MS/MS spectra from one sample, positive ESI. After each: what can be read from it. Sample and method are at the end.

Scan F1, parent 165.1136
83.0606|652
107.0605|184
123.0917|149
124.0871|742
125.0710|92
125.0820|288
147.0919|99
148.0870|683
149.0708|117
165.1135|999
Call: Composition C8H13N4+; not identified further. (p = 1.00). tR 704 s.
Peaks:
  83.0606 C4H7N2+ (C4H6N2 lost)
  107.0605 C6H7N2+ (C2H6N2 lost)
  123.0917 C7H11N2+ (CH2N2 lost)
  124.0871 C6H10N3+ (C2H3N lost)
  125.0820 C5H9N4+ (C3H4 lost)
  148.0870 C8H10N3+ (NH3 lost)
  165.1135 C8H13N4+ precursor

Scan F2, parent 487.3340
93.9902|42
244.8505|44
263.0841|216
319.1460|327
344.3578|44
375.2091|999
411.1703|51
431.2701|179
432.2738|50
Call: Ion C30H48O3P+, likely [M+H]+ of C30H47O3P; structure open. Class: Benzene and substituted derivatives. (p = 0.98). tR 554 s.
Peaks:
  263.0841 C14H16O3P+
  319.1460 C18H24O3P+
  375.2091 C22H32O3P+
  431.2701 C26H40O3P+ (C4H8 lost)
Structure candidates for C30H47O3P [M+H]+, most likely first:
  CCP(=O)(Oc1ccc(C(C)(C)C)cc1C(C)(C)C)Oc1ccc(C(C)(C)C)cc1C(C)(C)C (in silico), p=0.08
  bis(2,4-ditert-butyl-6-methylphenyl) hydrogen phosphite, Cc1cc(C(C)(C)C)cc(C(C)(C)C)c1OP(O)Oc1c(C)cc(C(C)(C)C)cc1C(C)(C)C, p=0.06
  bis(2,4-ditert-butylphenyl) ethyl phosphite, CCOP(Oc1ccc(C(C)(C)C)cc1C(C)(C)C)Oc1ccc(C(C)(C)C)cc1C(C)(C)C, p=0.04
  bis(2,6-ditert-butyl-4-methylphenyl) hydrogen phosphite, Cc1cc(C(C)(C)C)c(OP(O)Oc2c(C(C)(C)C)cc(C)cc2C(C)(C)C)c(C(C)(C)C)c1, p=0.04
  something else, p=0.78

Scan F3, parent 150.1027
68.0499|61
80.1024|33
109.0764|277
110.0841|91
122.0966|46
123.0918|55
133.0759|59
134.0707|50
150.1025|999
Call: Composition C8H12N3+; not identified further. (p = 1.00). tR 614 s.
Peaks:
  68.0499 C4H6N+ (C4H6N2 lost)
  109.0764 C6H9N2+ (C2H3N lost)
  123.0918 C7H11N2+ (HCN lost)
  133.0759 C8H9N2+ (NH3 lost)
  134.0707 C7H8N3+ (CH4 lost)
  150.1025 C8H12N3+ precursor

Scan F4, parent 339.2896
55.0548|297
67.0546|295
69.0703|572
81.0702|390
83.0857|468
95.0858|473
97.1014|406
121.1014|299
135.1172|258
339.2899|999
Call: Composition C21H39O3+; not identified further. Class: Glycerolipids. (p = 1.00). tR 712 s.
Peaks:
  55.0548 C4H7+
  67.0546 C5H7+
  69.0703 C5H9+
  81.0702 C6H9+
  83.0857 C6H11+
  95.0858 C7H11+
  97.1014 C7H13+
  121.1014 C9H13+
  135.1172 C10H15+
  339.2899 C21H39O3+ precursor

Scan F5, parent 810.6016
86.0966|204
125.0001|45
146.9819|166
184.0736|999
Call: Ion C46H85NO8P+, likely [M+H]+ of C46H84NO8P; structure open. (p = 0.93). tR 554 s.
Peaks:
  86.0966 C5H12N+
  125.0001 C2H6O4P+
  184.0736 C5H15NO4P+

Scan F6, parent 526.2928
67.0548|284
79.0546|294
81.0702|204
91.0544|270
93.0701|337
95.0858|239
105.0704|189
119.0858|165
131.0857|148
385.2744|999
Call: Fragments are those of a lysophosphatidylethanolamine. Mass fits LPE 22:6, C27H44NO7P, as [M+H]+. tR 708 s.
Peaks:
  67.0548 C5H7+
  79.0546 C6H7+
  81.0702 C6H9+
  91.0544 C7H7+
  93.0701 C7H9+
  95.0858 C7H11+
  105.0704 C8H9+
  119.0858 C9H11+
  131.0857 C10H11+
  385.2744 C25H37O3+

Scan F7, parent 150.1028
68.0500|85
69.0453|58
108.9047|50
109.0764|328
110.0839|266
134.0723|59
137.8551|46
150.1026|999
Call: Composition C8H12N3+; not identified further. (p = 1.00). tR 646 s.
Peaks:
  68.0500 C4H6N+ (C4H6N2 lost)
  69.0453 C3H5N2+ (C5H7N lost)
  109.0764 C6H9N2+ (C2H3N lost)
  134.0723 C7H8N3+ (CH4 lost)
  150.1026 C8H12N3+ precursor

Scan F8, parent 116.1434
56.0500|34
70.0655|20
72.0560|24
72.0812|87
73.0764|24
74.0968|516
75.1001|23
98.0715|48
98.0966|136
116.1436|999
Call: Ion C7H18N+, likely [M+H]+ of C7H17N; structure open. Class: Organonitrogen compounds. (p = 0.96). tR 707 s.
Peaks:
  72.0812 C4H10N+ (C3H8 lost)
  74.0968 C4H12N+ (C3H6 lost)
  116.1436 C7H18N+ precursor
Structure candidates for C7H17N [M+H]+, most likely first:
  N,N-diethylpropan-2-amine, CCN(CC)C(C)C, p=0.10
  CCCN(CC)CC, p=0.06
  something else, p=0.84

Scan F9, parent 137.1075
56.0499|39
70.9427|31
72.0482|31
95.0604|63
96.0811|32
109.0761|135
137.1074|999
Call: Composition C8H13N2+; not identified further. (p = 1.00). tR 569 s.
Peaks:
  56.0499 C3H6N+ (C5H7N lost)
  95.0604 C5H7N2+ (C3H6 lost)
  96.0811 C6H10N+ (C2H3N lost)
  109.0761 C6H9N2+ (C2H4 lost)
  137.1074 C8H13N2+ precursor

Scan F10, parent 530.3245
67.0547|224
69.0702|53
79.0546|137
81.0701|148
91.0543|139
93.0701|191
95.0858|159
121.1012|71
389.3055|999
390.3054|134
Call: Fragments are those of a lysophosphatidylethanolamine. Mass fits LPE 22:4, C27H48NO7P, as [M+H]+. tR 711 s.
Peaks:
  67.0547 C5H7+
  69.0702 C5H9+
  79.0546 C6H7+
  81.0701 C6H9+
  91.0543 C7H7+
  93.0701 C7H9+
  95.0858 C7H11+
  121.1012 C9H13+
  389.3055 C25H41O3+

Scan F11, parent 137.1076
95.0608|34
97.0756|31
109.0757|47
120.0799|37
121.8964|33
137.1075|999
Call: Ion C8H13N2+, likely [M+H]+ of C8H12N2; structure open. (p = 0.90). tR 620 s.
Peaks:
  95.0608 C5H7N2+ (C3H6 lost)
  97.0756 C5H9N2+ (C3H4 lost)
  109.0757 C6H9N2+ (C2H4 lost)
  120.0799 C8H10N+ (NH3 lost)
  137.1075 C8H13N2+ precursor
Structure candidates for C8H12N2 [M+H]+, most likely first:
  2-Methyl-3-propylpyrazine, CCCc1nccnc1C, p=0.07
  2-cyclobutyl-1-methylimidazole, Cn1ccnc1C1CCC1, p=0.04
  2-Methyl-5-propylpyrazine, CCCc1cnc(C)cn1, p=0.03
  something else, p=0.86

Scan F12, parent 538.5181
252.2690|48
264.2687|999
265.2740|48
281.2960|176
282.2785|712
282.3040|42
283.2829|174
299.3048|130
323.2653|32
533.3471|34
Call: Lipid: Cer 18:1;O2/16:0 (C34H67NO3, [M+H]+). Double-bond positions are not determined. tR 614 s.
Peaks:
  252.2690 C17H34N+
  264.2687 C18H34N+
  282.2785 C18H36NO+

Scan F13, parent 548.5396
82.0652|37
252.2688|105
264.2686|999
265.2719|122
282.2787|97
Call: Fragments are those of a ceramide. Mass fits Cer 18:1;O2/18:0, C36H71NO3, as [M+H-H2O]+. tR 582 s.
Peaks:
  252.2688 C17H34N+
  264.2686 C18H34N+
  282.2787 C18H36NO+

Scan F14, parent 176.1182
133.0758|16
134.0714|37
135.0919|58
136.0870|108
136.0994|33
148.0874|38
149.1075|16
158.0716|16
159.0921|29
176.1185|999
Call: Composition C10H14N3+; not identified further. (p = 0.99). tR 705 s.
Peaks:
  133.0758 C8H9N2+ (C2H5N lost)
  134.0714 C7H8N3+ (C3H6 lost)
  135.0919 C8H11N2+ (C2H3N lost)
  136.0870 C7H10N3+ (C3H4 lost)
  136.0994 C8H12N2+•
  148.0874 C8H10N3+ (C2H4 lost)
  149.1075 C9H13N2+ (HCN lost)
  159.0921 C10H11N2+ (NH3 lost)
  176.1185 C10H14N3+ precursor

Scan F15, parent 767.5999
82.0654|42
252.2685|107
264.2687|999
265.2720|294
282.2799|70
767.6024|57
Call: Not annotated. tR 689 s.

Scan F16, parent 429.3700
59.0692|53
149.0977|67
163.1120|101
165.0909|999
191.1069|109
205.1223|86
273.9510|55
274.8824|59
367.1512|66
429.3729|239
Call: Composition C29H49O2+; not identified further. Class: Prenol lipids. (p = 0.98). tR 578 s.
Peaks:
  163.1120 C11H15O+
  165.0909 C10H13O2+
  191.1069 C12H15O2+
  205.1223 C13H17O2+
  429.3729 C29H49O2+ precursor
Structure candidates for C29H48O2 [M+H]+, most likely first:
  Cc1c(C)c2c(c(C)c1O)CCC(C)(C=CCC(C)CCCC(C)CCCC(C)C)O2, p=0.26
  something else, p=0.74

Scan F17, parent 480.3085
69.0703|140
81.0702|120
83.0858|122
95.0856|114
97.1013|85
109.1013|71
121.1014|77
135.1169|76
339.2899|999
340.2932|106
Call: Lipid: LPE 18:1 (C23H46NO7P, [M+H]+). The chain is known only by its carbons and double bonds. tR 711 s.
Peaks:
  69.0703 C5H9+
  81.0702 C6H9+
  83.0858 C6H11+
  95.0856 C7H11+
  97.1013 C7H13+
  109.1013 C8H13+
  121.1014 C9H13+
  135.1169 C10H15+
  339.2899 C21H39O3+

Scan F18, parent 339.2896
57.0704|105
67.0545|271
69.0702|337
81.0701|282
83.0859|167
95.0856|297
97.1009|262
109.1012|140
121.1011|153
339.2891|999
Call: Ion C21H39O3+, likely [M+H-H2O]+ of C21H40O4; structure open. Class: Glycerolipids. (p = 0.96). tR 598 s.
Peaks:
  57.0704 C4H9+
  67.0545 C5H7+
  69.0702 C5H9+
  81.0701 C6H9+
  83.0859 C6H11+
  95.0856 C7H11+
  97.1009 C7H13+
  109.1012 C8H13+
  121.1011 C9H13+
  339.2891 C21H39O3+ precursor

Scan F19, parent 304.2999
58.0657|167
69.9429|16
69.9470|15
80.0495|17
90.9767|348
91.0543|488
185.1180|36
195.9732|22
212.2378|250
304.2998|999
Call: Benzododecinium, CCCCCCCCCCCC[N+](C)(C)Cc1ccccc1 or a close isomer (C21H38N, [M]+). Class: Benzene and substituted derivatives. (p = 0.92). tR 708 s.
Peaks:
  58.0657 C3H8N+
  91.0543 C7H7+
  212.2378 C14H30N+ (C7H8 lost)
  304.2998 C21H38N+ precursor
Structure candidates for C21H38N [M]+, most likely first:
  Benzododecinium, CCCCCCCCCCCC[N+](C)(C)Cc1ccccc1, p=0.46
  something else, p=0.54

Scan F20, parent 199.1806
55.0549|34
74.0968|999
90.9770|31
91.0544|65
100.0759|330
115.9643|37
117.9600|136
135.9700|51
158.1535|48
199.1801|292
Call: Ion C11H23N2O+, likely [M+H]+ of C11H22N2O; structure open. (p = 0.94). tR 551 s.
Peaks:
  74.0968 C4H12N+
  91.0544 C7H7+
  100.0759 C5H10NO+ (C6H13N lost)
  158.1535 C9H20NO+ (C2H3N lost)
  199.1801 C11H23N2O+ precursor
Structure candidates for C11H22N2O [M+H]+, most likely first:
  3-cyclohexyl-1,1-diethylurea, CCN(CC)C(=O)NC1CCCCC1, p=0.38
  something else, p=0.62

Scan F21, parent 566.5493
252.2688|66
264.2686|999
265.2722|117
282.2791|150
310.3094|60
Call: Level 3: Cer 18:1;O2/18:0 | C36H71NO3 | [M+H]+. tR 601 s.
Peaks:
  252.2688 C17H34N+
  264.2686 C18H34N+
  282.2791 C18H36NO+
  310.3094 C20H40NO+

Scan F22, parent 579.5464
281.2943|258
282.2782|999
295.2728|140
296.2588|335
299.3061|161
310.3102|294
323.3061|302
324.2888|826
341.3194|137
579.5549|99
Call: Ion C36H71N2O3+, likely [M+H]+ of C36H70N2O3; structure open. Class: Fatty Acyls. (p = 0.93). tR 579 s.
Peaks:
  281.2943 C18H37N2+
  282.2782 C18H36NO+
  296.2588 C18H34NO2+
  299.3061 C18H39N2O+
  310.3102 C20H40NO+
  323.3061 C20H39N2O+
  324.2888 C20H38NO2+
Structure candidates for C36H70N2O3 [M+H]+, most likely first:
  CCCCCCCCCCCCCCCC(=O)NCCN(C(C)=O)C(=O)CCCCCCCCCCCCCCC (in silico), p=0.22
  something else, p=0.78

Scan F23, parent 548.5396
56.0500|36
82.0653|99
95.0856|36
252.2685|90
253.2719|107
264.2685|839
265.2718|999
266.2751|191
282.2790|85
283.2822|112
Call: Level 3: Cer 18:1;O2/18:0 | C36H71NO3 | [M+H-H2O]+. tR 657 s.
Peaks:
  82.0653 C5H8N+
  252.2685 C17H34N+
  264.2685 C18H34N+
  282.2790 C18H36NO+

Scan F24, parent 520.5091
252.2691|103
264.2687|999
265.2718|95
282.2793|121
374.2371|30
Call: ceramide; Cer 18:1;O2/16:0; C34H67NO3; [M+H-H2O]+. tR 574 s.
Peaks:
  252.2691 C17H34N+
  264.2687 C18H34N+
  282.2793 C18H36NO+

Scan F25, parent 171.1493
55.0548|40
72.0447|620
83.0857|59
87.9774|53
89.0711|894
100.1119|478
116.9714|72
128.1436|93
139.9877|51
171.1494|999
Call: Ion C9H19N2O+, likely [M+H]+ of C9H18N2O; structure open. (p = 0.91). tR 611 s.
Peaks:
  55.0548 C4H7+
  72.0447 C3H6NO+ (C6H13N lost)
  83.0857 C6H11+ (C3H8N2O lost)
  89.0711 C3H9N2O+ (C6H10 lost)
  100.1119 C6H14N+ (C3H5NO lost)
  128.1436 C8H18N+ (HNCO lost)
  171.1494 C9H19N2O+ precursor

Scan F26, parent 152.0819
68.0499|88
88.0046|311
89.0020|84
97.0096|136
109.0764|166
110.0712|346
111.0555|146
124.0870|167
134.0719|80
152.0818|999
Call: Composition C7H10N3O+; not identified further. (p = 0.98). tR 560 s.
Peaks:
  68.0499 C4H6N+ (C3H4N2O lost)
  109.0764 C6H9N2+ (HNCO lost)
  110.0712 C5H8N3+ (C2H2O lost)
  111.0555 C5H7N2O+ (C2H3N lost)
  124.0870 C6H10N3+ (CO lost)
  134.0719 C7H8N3+ (H2O lost)
  152.0818 C7H10N3O+ precursor

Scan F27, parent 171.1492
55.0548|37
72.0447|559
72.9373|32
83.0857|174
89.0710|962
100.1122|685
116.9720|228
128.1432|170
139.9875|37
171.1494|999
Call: Ion C9H19N2O+, likely [M+H]+ of C9H18N2O; structure open. (p = 0.90). tR 546 s.
Peaks:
  72.0447 C3H6NO+ (C6H13N lost)
  83.0857 C6H11+ (C3H8N2O lost)
  89.0710 C3H9N2O+ (C6H10 lost)
  100.1122 C6H14N+ (C3H5NO lost)
  128.1432 C8H18N+ (HNCO lost)
  171.1494 C9H19N2O+ precursor

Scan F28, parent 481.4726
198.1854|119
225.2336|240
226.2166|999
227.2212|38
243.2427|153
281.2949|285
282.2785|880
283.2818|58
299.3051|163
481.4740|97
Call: Ion C30H61N2O2+, likely [M+H]+ of C30H60N2O2; structure open. (p = 0.97). tR 580 s.
Peaks:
  198.1854 C12H24NO+
  225.2336 C14H29N2+
  226.2166 C14H28NO+
  243.2427 C14H31N2O+
  281.2949 C18H37N2+
  282.2785 C18H36NO+
  299.3051 C18H39N2O+
  481.4740 C30H61N2O2+ precursor
Structure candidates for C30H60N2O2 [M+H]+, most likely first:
  CCCCCCCCCCCCCCCC(=O)NCCNC(=O)CCCCCCCCCCC (in silico), p=0.18
  something else, p=0.82

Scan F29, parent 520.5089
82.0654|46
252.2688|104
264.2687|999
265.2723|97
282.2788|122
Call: Cer 18:1;O2/16:0, C34H67NO3, [M+H-H2O]+; ceramide by its class-specific fragments. tR 613 s.
Peaks:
  82.0654 C5H8N+
  252.2688 C17H34N+
  264.2687 C18H34N+
  282.2788 C18H36NO+

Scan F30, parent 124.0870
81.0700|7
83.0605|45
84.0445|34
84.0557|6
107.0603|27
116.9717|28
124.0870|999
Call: Composition C6H10N3+; not identified further. Class: Diazines. (p = 1.00). tR 576 s.
Peaks:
  83.0605 C4H7N2+ (C2H3N lost)
  84.0557 C3H6N3+ (C3H4 lost)
  107.0603 C6H7N2+ (NH3 lost)
  124.0870 C6H10N3+ precursor

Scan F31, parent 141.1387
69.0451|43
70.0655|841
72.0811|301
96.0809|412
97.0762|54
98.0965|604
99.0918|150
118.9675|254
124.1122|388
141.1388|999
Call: Ion C8H17N2+, likely [M+H]+ of C8H16N2; structure open. (p = 0.73). tR 704 s.
Peaks:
  69.0451 C3H5N2+ (C5H12 lost)
  70.0655 C4H8N+ (C4H9N lost)
  72.0811 C4H10N+ (C4H7N lost)
  96.0809 C6H10N+ (C2H7N lost)
  97.0762 C5H9N2+ (C3H8 lost)
  98.0965 C6H12N+ (C2H5N lost)
  99.0918 C5H11N2+ (C3H6 lost)
  124.1122 C8H14N+ (NH3 lost)
  141.1388 C8H17N2+ precursor

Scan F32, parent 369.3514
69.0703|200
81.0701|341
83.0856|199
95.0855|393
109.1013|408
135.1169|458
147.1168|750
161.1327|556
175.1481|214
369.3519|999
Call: Composition C27H45+; not identified further. (p = 1.00). tR 600 s.
Peaks:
  69.0703 C5H9+
  81.0701 C6H9+
  83.0856 C6H11+
  95.0855 C7H11+
  109.1013 C8H13+
  135.1169 C10H15+
  147.1168 C11H15+
  161.1327 C12H17+
  175.1481 C13H19+
  369.3519 C27H45+ precursor

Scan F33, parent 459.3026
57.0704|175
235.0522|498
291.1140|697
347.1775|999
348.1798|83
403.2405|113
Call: Ion C28H44O3P+, likely [M+H]+ of C28H43O3P; structure open. Class: Benzene and substituted derivatives. (p = 0.90). tR 547 s.
Peaks:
  57.0704 C4H9+
  235.0522 C12H12O3P+
  291.1140 C16H20O3P+
  347.1775 C20H28O3P+
  403.2405 C24H36O3P+ (C4H8 lost)
Structure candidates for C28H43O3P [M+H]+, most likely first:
  bis(2,4-ditert-butylphenyl) hydrogen phosphite, CC(C)(C)c1ccc(OP(O)Oc2ccc(C(C)(C)C)cc2C(C)(C)C)c(C(C)(C)C)c1, p=0.49
  bis(3,5-ditert-butylphenyl) hydrogen phosphite, CC(C)(C)c1cc(OP(O)Oc2cc(C(C)(C)C)cc(C(C)(C)C)c2)cc(C(C)(C)C)c1, p=0.03
  bis(3,4-ditert-butylphenyl) hydrogen phosphite, CC(C)(C)c1ccc(OP(O)Oc2ccc(C(C)(C)C)c(C(C)(C)C)c2)cc1C(C)(C)C, p=0.03
  something else, p=0.45

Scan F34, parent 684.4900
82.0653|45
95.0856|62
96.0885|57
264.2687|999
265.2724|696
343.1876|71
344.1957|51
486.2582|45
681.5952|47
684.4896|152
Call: No annotation. tR 574 s.

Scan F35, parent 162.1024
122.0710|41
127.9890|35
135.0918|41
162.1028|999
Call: Ion C9H12N3+, likely [M+H]+ of C9H11N3; structure open. (p = 0.91). tR 701 s.
Peaks:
  122.0710 C6H8N3+ (C3H4 lost)
  135.0918 C8H11N2+ (HCN lost)
  162.1028 C9H12N3+ precursor

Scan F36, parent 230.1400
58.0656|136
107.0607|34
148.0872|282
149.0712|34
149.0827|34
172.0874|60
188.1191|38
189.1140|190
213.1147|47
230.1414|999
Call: Composition C12H16N5+; not identified further. Class: Diazines. (p = 1.00). tR 707 s.
Peaks:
  58.0656 C3H8N+
  107.0607 C6H7N2+
  148.0872 C8H10N3+ (C4H6N2 lost)
  149.0827 C7H9N4+ (C5H7N lost)
  172.0874 C10H10N3+ (C2H6N2 lost)
  188.1191 C11H14N3+ (CH2N2 lost)
  189.1140 C10H13N4+ (C2H3N lost)
  230.1414 C12H16N5+ precursor

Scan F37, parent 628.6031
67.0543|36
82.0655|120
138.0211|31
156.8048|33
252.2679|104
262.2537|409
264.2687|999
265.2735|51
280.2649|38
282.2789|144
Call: [M+H-H2O]+ of Cer 42:3;O2, C42H79NO3 (rule-based lipid annotation). tR 637 s.
Peaks:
  82.0655 C5H8N+
  252.2679 C17H34N+
  262.2537 C18H32N+
  264.2687 C18H34N+
  282.2789 C18H36NO+

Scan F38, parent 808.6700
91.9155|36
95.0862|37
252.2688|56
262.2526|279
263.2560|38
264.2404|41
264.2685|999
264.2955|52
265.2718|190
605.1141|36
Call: [M+H]+ of HexCer 18:1;O2/24:2, C48H89NO8 (rule-based lipid annotation). Double-bond positions are not determined. tR 631 s.
Peaks:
  252.2688 C17H34N+
  262.2526 C18H32N+
  264.2685 C18H34N+

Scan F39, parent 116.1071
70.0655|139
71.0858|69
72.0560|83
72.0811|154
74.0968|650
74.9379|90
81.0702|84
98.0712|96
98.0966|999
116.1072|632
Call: Composition C6H14NO+; not identified further. (p = 1.00). tR 702 s.
Peaks:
  70.0655 C4H8N+ (C2H6O lost)
  71.0858 C5H11+ (CH3NO lost)
  72.0811 C4H10N+ (C2H4O lost)
  74.0968 C4H12N+ (C2H2O lost)
  81.0702 C6H9+ (H2O + NH3 lost)
  98.0966 C6H12N+ (H2O lost)
  116.1072 C6H14NO+ precursor

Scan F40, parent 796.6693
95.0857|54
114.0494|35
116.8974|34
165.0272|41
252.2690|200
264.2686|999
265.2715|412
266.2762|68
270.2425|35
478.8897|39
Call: Lipid: HexCer 18:1;O2/23:1 (C47H89NO8, [M+H]+). tR 683 s.
Peaks:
  95.0857 C7H11+
  252.2690 C17H34N+
  264.2686 C18H34N+

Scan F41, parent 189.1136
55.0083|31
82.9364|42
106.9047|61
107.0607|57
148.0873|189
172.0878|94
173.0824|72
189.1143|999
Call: Composition C10H13N4+; not identified further. (p = 1.00). tR 545 s.
Peaks:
  107.0607 C6H7N2+ (C4H6N2 lost)
  148.0873 C8H10N3+ (C2H3N lost)
  172.0878 C10H10N3+ (NH3 lost)
  173.0824 C9H9N4+ (CH4 lost)
  189.1143 C10H13N4+ precursor

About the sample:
Organism: Mus musculus
MS platform: Q Exactive
Study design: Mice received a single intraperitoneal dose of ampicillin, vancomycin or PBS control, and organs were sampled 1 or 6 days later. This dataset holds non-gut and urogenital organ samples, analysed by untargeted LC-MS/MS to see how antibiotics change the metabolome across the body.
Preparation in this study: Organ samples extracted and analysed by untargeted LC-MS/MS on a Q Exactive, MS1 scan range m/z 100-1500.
Material: brain
Sex: female
Project: ABX 3D Mouse Plates 22-28
MassIVE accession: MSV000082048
